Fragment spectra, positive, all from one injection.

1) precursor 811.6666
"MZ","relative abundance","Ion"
"811.658","14",""
"809.574","15",""
"767.265","11",""
"750.552","13",""
"723.462","12",""
"635.452","10",""
"631.575","16",""
"629.548","15",""
"605.541","12",""
"578.487","11",""
"573.221","10",""
"519.220","15",""
"499.236","12",""
"483.261","10",""
"478.205","11",""
"478.045","10",""
"455.270","12",""
"448.905","11",""
"415.260","11",""
"394.261","12",""
"352.953","20",""
"351.282","14",""
"316.291","13",""
"313.272","13","C19H37O3+"
"292.283","14",""
"285.250","13",""
"269.222","15","C15H29N2O2+"
"231.971","13",""
"214.085","18","C13H12NO2+"
"207.992","14","C9H5O4P+•"
"203.153","11",""
"185.076","22",""
"184.073","100","C5H15NO4P+"
"181.946","16",""
"125.056","15",""
"124.996","11",""
Assignment: Lipid: SM 42:3;O2 (C47H91N2O6P, [M+H]+). Retention 500 s.

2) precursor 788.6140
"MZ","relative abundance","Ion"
"788.614","7","precursor"
"786.571","9",""
"731.512","15",""
"675.448","14",""
"651.046","7",""
"629.444","7",""
"627.436","7",""
"606.548","16","C38H72NO4+"
"605.550","31","C39H73O4+"
"604.520","7",""
"603.529","8",""
"540.362","7",""
"531.265","7",""
"509.307","8",""
"504.335","8",""
"476.356","10",""
"465.001","8",""
"463.283","7","C23H44O7P+"
"461.275","7",""
"437.268","8","C21H42O7P+"
"429.287","8",""
"421.334","8",""
"417.328","9",""
"399.282","8",""
"389.306","9","C25H41O3+"
"371.176","7","C22H28O3P+"
"367.280","7",""
"359.176","8","C21H28O3P+"
"352.289","7",""
"343.170","7",""
"339.131","7",""
"337.242","7",""
"221.120","9",""
"185.074","17",""
"184.074","100","C5H15NO4P+"
"125.000","7","C2H6O4P+"
Assignment: Level 3: PC 36:1 | C44H86NO8P | [M+H]+. Sum composition; the individual chains are not resolved. Retention 531 s.

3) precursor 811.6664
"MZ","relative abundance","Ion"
"808.581","11",""
"796.544","8",""
"777.115","8",""
"776.268","11",""
"627.476","12","C36H68O6P+"
"605.554","9",""
"541.393","10",""
"539.185","11",""
"511.279","14",""
"498.389","9","C25H57NO6P+"
"484.372","12",""
"483.297","9",""
"466.356","8",""
"454.317","9",""
"453.316","9",""
"441.235","8",""
"392.109","9",""
"380.331","10","C27H42N+"
"378.336","12","C24H44NO2+"
"360.964","8",""
"354.284","13",""
"337.278","9",""
"313.273","10","C19H37O3+"
"284.841","10",""
"279.272","9",""
"277.150","12",""
"265.193","9","C13H30O3P+"
"221.132","9","C17H17+"
"207.996","17",""
"185.080","20",""
"184.074","100",""
"182.921","13",""
"162.912","9",""
"141.136","9",""
"125.003","18",""
"111.083","12",""
Assignment: Fragments are those of a sphingomyelin. Mass fits SM 42:3;O2, C47H91N2O6P, as [M+H]+. Only the total of carbons and double bonds is known. Retention 504 s.

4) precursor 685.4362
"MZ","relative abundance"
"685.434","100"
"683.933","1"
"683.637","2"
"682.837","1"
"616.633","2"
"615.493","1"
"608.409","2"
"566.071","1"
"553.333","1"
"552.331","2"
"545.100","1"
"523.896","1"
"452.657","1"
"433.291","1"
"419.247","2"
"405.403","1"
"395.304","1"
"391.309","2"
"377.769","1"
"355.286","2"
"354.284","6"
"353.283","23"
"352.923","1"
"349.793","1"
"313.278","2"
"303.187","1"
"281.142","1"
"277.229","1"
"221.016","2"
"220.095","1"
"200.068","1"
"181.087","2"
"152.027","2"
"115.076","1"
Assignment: Composition C42H63NaO4P+; not identified further. This ion alone may not settle the call. (p = 0.94). Retention 577 s.

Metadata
Source: Mus musculus
Instrument: maXis
This injection: method: extraction ethanol-water (9:1); C18 positive ESI; health: healthy; genotype: specific pathogen free; sex: female; extract: ethanol-water (9:1)
Study: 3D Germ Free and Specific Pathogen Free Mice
Tags: mouse
MassIVE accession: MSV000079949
